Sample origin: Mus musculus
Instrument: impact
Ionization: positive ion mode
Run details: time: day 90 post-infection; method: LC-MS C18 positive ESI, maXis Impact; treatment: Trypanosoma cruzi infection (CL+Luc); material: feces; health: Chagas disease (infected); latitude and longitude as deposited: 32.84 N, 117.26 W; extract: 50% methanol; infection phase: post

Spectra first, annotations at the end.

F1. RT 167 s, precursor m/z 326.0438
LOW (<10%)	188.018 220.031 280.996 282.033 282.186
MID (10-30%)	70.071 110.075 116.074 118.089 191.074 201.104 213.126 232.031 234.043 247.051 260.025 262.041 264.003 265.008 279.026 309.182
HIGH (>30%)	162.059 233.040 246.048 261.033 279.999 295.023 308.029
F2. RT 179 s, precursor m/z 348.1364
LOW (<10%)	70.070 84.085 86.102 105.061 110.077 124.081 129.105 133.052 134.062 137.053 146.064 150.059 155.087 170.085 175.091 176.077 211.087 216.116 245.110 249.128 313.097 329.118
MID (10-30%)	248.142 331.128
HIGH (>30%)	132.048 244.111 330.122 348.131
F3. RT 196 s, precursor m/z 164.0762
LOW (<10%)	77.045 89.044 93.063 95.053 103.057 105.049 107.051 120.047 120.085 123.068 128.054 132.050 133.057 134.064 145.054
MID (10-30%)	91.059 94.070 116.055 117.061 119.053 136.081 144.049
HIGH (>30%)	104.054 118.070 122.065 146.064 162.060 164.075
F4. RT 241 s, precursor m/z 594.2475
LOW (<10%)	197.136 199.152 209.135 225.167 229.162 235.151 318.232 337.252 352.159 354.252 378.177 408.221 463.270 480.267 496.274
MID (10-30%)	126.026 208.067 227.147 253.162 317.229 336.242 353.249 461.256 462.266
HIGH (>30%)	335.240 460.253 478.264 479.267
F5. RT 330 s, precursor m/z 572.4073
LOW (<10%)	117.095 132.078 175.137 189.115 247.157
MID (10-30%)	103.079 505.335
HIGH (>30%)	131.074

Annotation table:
F1 (326.0438): Formula only (level 4): ion C16H9FN3O2S+; adduct uncertain.
F2 (348.1364): No annotation.
F3 (164.0762): Composition C6H14NO2S+; not identified further.
F4 (594.2475): Main product ions: 353.249 C24H33O2+, 352.159 C18H26NO4S+, 337.252 C24H33O+. Composition C26H44NO10S2+; not identified further. Likely class: Steroids and steroid derivatives. Estimated probability 0.96.
F5 (572.4073): Composition C27H58NO11+; not identified further.
